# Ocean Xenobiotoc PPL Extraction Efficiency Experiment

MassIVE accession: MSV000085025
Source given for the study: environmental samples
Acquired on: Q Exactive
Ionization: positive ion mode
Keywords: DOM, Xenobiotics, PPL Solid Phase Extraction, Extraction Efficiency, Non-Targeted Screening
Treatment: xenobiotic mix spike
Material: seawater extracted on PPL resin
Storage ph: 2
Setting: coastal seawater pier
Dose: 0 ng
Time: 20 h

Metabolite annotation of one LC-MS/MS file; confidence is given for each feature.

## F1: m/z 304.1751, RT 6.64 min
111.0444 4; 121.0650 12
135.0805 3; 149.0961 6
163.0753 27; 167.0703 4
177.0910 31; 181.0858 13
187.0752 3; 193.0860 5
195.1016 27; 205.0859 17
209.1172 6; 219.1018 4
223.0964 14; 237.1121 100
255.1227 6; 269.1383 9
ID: C14H26NO6+; most likely C14H22O6 as [M+NH4]+. No structure assigned. (p = 0.99).
Annotated peaks: m/z 269.1383 C14H21O5+ | m/z 255.1227 C13H19O5+ | m/z 237.1121 C13H17O4+ | m/z 223.0964 C12H15O4+ | m/z 219.1018 C13H15O3+ | m/z 209.1172 C12H17O3+ | m/z 205.0859 C12H13O3+ | m/z 195.1016 C11H15O3+ | m/z 193.0860 C11H13O3+ | m/z 177.0910 C11H13O2+ | m/z 163.0753 C10H11O2+ | m/z 149.0961 C10H13O+ | m/z 121.0650 C8H9O+ | m/z 111.0444 C6H7O2+

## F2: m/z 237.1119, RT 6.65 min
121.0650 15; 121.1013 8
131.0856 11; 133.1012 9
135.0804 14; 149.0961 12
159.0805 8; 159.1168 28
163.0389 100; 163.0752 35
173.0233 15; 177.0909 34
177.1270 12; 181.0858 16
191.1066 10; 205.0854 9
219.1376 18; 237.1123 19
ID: Ion formula C13H17O4+; adduct and structure open. (p = 1.00).
Annotated peaks: m/z 237.1123 precursor | m/z 191.1066 C12H15O2+ | m/z 181.0858 C10H13O3+ | m/z 177.0909 C11H13O2+ | m/z 163.0752 C10H11O2+ | m/z 163.0389 C9H7O3+ | m/z 159.1168 C12H15+ | m/z 159.0805 C11H11O+ | m/z 149.0961 C10H13O+ | m/z 135.0804 C9H11O+ | m/z 131.0856 C10H11+ | m/z 121.1013 C9H13+ | m/z 121.0650 C8H9O+

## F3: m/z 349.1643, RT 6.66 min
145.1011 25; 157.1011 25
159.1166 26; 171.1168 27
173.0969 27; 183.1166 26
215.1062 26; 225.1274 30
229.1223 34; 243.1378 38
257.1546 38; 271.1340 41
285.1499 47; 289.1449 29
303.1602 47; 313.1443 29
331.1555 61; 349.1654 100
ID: Ion formula C19H25O6+; adduct and structure open. (p = 1.00).
Annotated peaks: m/z 349.1654 precursor | m/z 331.1555 C19H23O5+ | m/z 313.1443 C19H21O4+ | m/z 303.1602 C18H23O4+ | m/z 289.1449 C17H21O4+ | m/z 285.1499 C18H21O3+ | m/z 271.1340 C17H19O3+ | m/z 257.1546 C17H21O2+ | m/z 243.1378 C16H19O2+ | m/z 229.1223 C15H17O2+ | m/z 225.1274 C16H17O+ | m/z 215.1062 C14H15O2+ | m/z 183.1166 C14H15+ | m/z 173.0969 C12H13O+ | m/z 171.1168 C13H15+ | m/z 159.1166 C12H15+ | m/z 157.1011 C12H13+ | m/z 145.1011 C11H13+

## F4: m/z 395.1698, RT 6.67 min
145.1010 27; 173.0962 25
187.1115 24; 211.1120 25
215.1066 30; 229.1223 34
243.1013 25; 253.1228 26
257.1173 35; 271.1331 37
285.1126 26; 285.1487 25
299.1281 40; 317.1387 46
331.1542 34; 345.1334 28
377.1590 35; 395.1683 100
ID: Unknown.

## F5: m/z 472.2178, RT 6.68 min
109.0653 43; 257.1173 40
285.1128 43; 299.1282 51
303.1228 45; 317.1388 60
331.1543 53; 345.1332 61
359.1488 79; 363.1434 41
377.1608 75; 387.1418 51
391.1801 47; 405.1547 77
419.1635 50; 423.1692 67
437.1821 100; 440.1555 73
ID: C22H34NO10+; most likely C22H30O10 as [M+NH4]+. No structure assigned. (p = 0.97).
Annotated peaks: m/z 437.1821 C22H29O9+ | m/z 405.1547 C21H25O8+ | m/z 377.1608 C20H25O7+ | m/z 359.1488 C20H23O6+ | m/z 345.1332 C19H21O6+ | m/z 331.1543 C19H23O5+ | m/z 257.1173 C16H17O3+ | m/z 109.0653 C7H9O+

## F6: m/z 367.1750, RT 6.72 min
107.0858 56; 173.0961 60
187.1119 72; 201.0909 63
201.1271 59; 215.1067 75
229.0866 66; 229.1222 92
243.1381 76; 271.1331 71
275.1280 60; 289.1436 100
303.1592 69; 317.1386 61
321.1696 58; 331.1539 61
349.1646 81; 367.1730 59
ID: C19H27O7+; most likely C19H26O7 as [M+H]+. No structure assigned. (p = 0.94).
Annotated peaks: m/z 367.1730 precursor | m/z 349.1646 C19H25O6+ | m/z 331.1539 C19H23O5+ | m/z 321.1696 C18H25O5+ | m/z 317.1386 C18H21O5+ | m/z 303.1592 C18H23O4+ | m/z 289.1436 C17H21O4+ | m/z 275.1280 C16H19O4+ | m/z 271.1331 C17H19O3+ | m/z 243.1381 C16H19O2+ | m/z 229.1222 C15H17O2+ | m/z 215.1067 C14H15O2+ | m/z 201.1271 C14H17O+ | m/z 201.0909 C13H13O2+ | m/z 187.1119 C13H15O+ | m/z 173.0961 C12H13O+ | m/z 107.0858 C8H11+

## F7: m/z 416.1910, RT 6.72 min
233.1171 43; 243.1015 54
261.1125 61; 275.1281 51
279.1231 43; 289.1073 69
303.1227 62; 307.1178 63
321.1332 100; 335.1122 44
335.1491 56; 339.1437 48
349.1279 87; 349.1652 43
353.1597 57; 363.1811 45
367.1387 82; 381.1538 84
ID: C19H30NO9+; most likely C19H26O9 as [M+NH4]+. No structure assigned. (p = 0.98).
Annotated peaks: m/z 367.1387 C18H23O8+ | m/z 353.1597 C18H25O7+ | m/z 339.1437 C17H23O7+ | m/z 335.1491 C18H23O6+ | m/z 321.1332 C17H21O6+ | m/z 307.1178 C16H19O6+ | m/z 303.1227 C17H19O5+ | m/z 289.1073 C16H17O5+ | m/z 279.1231 C15H19O5+ | m/z 275.1281 C16H19O4+ | m/z 233.1171 C14H17O3+

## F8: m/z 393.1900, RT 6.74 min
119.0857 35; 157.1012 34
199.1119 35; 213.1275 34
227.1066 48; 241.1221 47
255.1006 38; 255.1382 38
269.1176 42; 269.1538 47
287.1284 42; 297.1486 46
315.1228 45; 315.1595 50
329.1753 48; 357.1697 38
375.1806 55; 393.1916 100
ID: C21H29O7+; most likely C21H28O7 as [M+H]+. No structure assigned. (p = 0.90).
Annotated peaks: m/z 393.1916 precursor | m/z 375.1806 C21H27O6+ | m/z 357.1697 C21H25O5+ | m/z 329.1753 C20H25O4+ | m/z 315.1595 C19H23O4+ | m/z 315.1228 C18H19O5+ | m/z 297.1486 C19H21O3+ | m/z 287.1284 C17H19O4+ | m/z 269.1538 C18H21O2+ | m/z 255.1382 C17H19O2+ | m/z 241.1221 C16H17O2+ | m/z 227.1066 C15H15O2+ | m/z 213.1275 C15H17O+ | m/z 199.1119 C14H15O+ | m/z 157.1012 C12H13+ | m/z 119.0857 C9H11+

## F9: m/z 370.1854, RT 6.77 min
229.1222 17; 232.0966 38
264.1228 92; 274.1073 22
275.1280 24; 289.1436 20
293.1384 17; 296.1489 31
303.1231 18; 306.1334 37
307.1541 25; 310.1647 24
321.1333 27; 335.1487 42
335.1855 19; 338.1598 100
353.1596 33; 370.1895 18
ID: Ion formula C18H28NO7+; adduct and structure open. (p = 0.99).
Annotated peaks: m/z 370.1895 precursor | m/z 353.1596 C18H25O7+ | m/z 338.1598 C17H24NO6+ | m/z 321.1333 C17H21O6+ | m/z 310.1647 C16H24NO5+ | m/z 307.1541 C17H23O5+ | m/z 303.1231 C17H19O5+ | m/z 293.1384 C16H21O5+ | m/z 289.1436 C17H21O4+ | m/z 275.1280 C16H19O4+ | m/z 274.1073 C15H16NO4+ | m/z 264.1228 C14H18NO4+ | m/z 229.1222 C15H17O2+

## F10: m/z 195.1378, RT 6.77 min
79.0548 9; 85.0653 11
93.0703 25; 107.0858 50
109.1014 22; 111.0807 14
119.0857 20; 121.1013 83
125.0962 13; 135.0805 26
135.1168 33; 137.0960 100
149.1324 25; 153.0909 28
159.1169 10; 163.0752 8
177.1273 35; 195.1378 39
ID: Ion formula C12H19O2+; adduct and structure open. (p = 1.00).
Annotated peaks: m/z 195.1378 precursor | m/z 177.1273 C12H17O+ | m/z 159.1169 C12H15+ | m/z 153.0909 C9H13O2+ | m/z 149.1324 C11H17+ | m/z 137.0960 C9H13O+ | m/z 135.1168 C10H15+ | m/z 135.0805 C9H11O+ | m/z 125.0962 C8H13O+ | m/z 121.1013 C9H13+ | m/z 119.0857 C9H11+ | m/z 111.0807 C7H11O+ | m/z 109.1014 C8H13+ | m/z 107.0858 C8H11+ | m/z 93.0703 C7H9+ | m/z 85.0653 C5H9O+ | m/z 79.0548 C6H7+

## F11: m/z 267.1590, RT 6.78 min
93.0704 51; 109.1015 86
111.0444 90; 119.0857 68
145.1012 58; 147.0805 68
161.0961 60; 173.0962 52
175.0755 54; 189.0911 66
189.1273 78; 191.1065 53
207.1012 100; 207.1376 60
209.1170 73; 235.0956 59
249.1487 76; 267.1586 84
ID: Ion formula C15H23O4+; adduct and structure open. (p = 1.00).
Annotated peaks: m/z 267.1586 precursor | m/z 249.1487 C15H21O3+ | m/z 209.1170 C12H17O3+ | m/z 207.1376 C13H19O2+ | m/z 207.1012 C12H15O3+ | m/z 191.1065 C12H15O2+ | m/z 189.1273 C13H17O+ | m/z 189.0911 C12H13O2+ | m/z 173.0962 C12H13O+ | m/z 161.0961 C11H13O+ | m/z 147.0805 C10H11O+ | m/z 145.1012 C11H13+ | m/z 119.0857 C9H11+ | m/z 111.0444 C6H7O2+ | m/z 109.1015 C8H13+ | m/z 93.0704 C7H9+

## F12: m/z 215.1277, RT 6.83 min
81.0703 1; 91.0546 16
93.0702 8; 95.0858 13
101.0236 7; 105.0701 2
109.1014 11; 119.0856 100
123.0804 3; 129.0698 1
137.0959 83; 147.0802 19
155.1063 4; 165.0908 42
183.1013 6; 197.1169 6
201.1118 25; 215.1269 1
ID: C11H19O4+; most likely C11H18O4 as [M+H]+. No structure assigned. (p = 0.99).
Possible structures for C11H18O4 [M+H]+ (probability): 3-cyclohexyl-4-methoxy-4-oxobutanoic acid, COC(=O)C(CC(=O)O)C1CCCCC1 (0.08) | 2-(cyclohexylmethyl)-3-methoxy-3-oxopropanoic acid, COC(=O)C(CC1CCCCC1)C(=O)O (0.04) | other (0.88)
Annotated peaks: m/z 215.1269 precursor | m/z 201.1118 C10H17O4+ | m/z 197.1169 C11H17O3+ | m/z 183.1013 C10H15O3+ | m/z 165.0908 C10H13O2+ | m/z 147.0802 C10H11O+ | m/z 137.0959 C9H13O+ | m/z 119.0856 C9H11+ | m/z 109.1014 C8H13+ | m/z 101.0236 C4H5O3+ | m/z 95.0858 C7H11+ | m/z 93.0702 C7H9+ | m/z 91.0546 C7H7+
